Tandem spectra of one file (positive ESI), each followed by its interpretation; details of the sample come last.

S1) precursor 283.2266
minor, below 15% at m/z 93.070 [C7H9+]	123.080 [C8H11O+]	135.117 [C10H15+]	139.112 [C9H15O+]	223.206 [C15H27O+]	233.190 [C16H25O+].
intermediate, 15-50% at m/z 57.070 [C4H9+]	67.055 [C5H7+]	81.070 [C6H9+]	95.086 [C7H11+]	109.101 [C8H13+]	121.101 [C9H13+]	125.096 [C8H13O+]	141.127 [C9H17O+]	251.201 [C16H27O2+].
dominant, above 50% of base peak at m/z 85.101 [C6H13+]	113.096 [C7H13O+]	155.107 [C9H15O2+].
Call: Composition C17H31O3+; not identified further. Confidence 1.00. Elutes at 7.1 min.

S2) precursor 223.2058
intermediate, 15-50% at m/z 55.018 [C3H3O+]	55.055 [C4H7+]	57.034 [C3H5O+]	67.055 [C5H7+]	69.070 [C5H9+]	83.086 [C6H11+]	85.101 [C6H13+]	93.070 [C7H9+]	95.086 [C7H11+]	97.101 [C7H13+]	113.096 [C7H13O+]	121.101 [C9H13+]	123.117 [C9H15+]	135.117 [C10H15+].
dominant, above 50% of base peak at m/z 81.070 [C6H9+]	125.096 [C8H13O+]	141.127 [C9H17O+]	223.206 [C15H27O+ precursor].
Call: Composition C15H27O+; not identified further. Confidence 1.00. Elutes at 7.1 min.

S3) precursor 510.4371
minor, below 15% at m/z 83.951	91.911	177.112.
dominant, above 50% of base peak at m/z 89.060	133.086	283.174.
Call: Ion C27H60NO7+, likely [M+NH4]+ of C27H56O7; structure open. Confidence 0.96. Elutes at 7.4 min.
Chance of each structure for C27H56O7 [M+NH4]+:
  36% CCCCCCCCCCCCCCCOCCOCCOCCOCCOCCOCCO
  7% CCCCCCCCCCCCCC(C)OCCOCCOCCOCCOCCOCCO (in silico)
  57% something else

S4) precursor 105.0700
minor, below 15% at m/z 53.039 [C4H5+]	58.066	60.958	63.928	64.928	65.039 [C5H5+]	66.896	81.014	95.049	103.054.
intermediate, 15-50% at m/z 79.054 [C6H7+].
dominant, above 50% of base peak at m/z 105.070 [C8H9+ precursor].
Call: Composition C8H9+; not identified further. Confidence 1.00. Elutes at 7.5 min.

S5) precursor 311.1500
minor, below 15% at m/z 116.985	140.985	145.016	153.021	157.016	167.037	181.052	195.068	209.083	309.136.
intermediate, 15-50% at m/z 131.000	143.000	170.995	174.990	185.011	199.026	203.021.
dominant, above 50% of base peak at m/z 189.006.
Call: Unknown. Elutes at 7.7 min.

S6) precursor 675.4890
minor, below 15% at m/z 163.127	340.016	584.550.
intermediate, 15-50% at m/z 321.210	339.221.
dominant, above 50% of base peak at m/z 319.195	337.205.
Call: Unassigned. Elutes at 7.9 min.

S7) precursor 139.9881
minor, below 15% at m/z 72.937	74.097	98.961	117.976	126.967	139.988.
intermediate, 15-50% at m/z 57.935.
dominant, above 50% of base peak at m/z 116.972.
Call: Not annotated. Elutes at 8.0 min.

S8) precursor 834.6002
minor, below 15% at m/z 57.070	60.081	71.086	95.086	104.107	125.000 [C2H6O4P+]	185.076	268.003	283.998	284.998	322.016	551.502.
intermediate, 15-50% at m/z 86.097 [C5H12N+].
dominant, above 50% of base peak at m/z 184.074 [C5H15NO4P+].
Call: PC 40:6, C48H84NO8P, [M+H]+; phosphatidylcholine by its class-specific fragments. Elutes at 9.4 min.

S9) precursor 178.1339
minor, below 15% at m/z 58.066 [C3H8N+]	91.054 [C7H7+]	95.061 [C5H7N2+]	96.938	102.948	109.076 [C6H9N2+]	119.049	120.081 [C8H10N+]	121.076 [C7H9N2+]	137.071	137.107 [C8H13N2+]	138.091	150.103 [C8H12N3+]	155.975	162.102 [C9H12N3+].
intermediate, 15-50% at m/z 136.087 [C7H10N3+]	161.107 [C10H13N2+].
dominant, above 50% of base peak at m/z 178.134 [C10H16N3+ precursor].
Call: Composition C10H16N3+; not identified further. This ion alone may not settle the call. Confidence 0.96. Elutes at 11.8 min.

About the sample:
Source: Mus musculus
Instrument: Q Exactive
Preparation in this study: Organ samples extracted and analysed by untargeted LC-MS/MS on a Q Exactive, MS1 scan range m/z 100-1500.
Sex: female
Material: heart
Title: ABX 3D Mouse Plates 22-28
Accession: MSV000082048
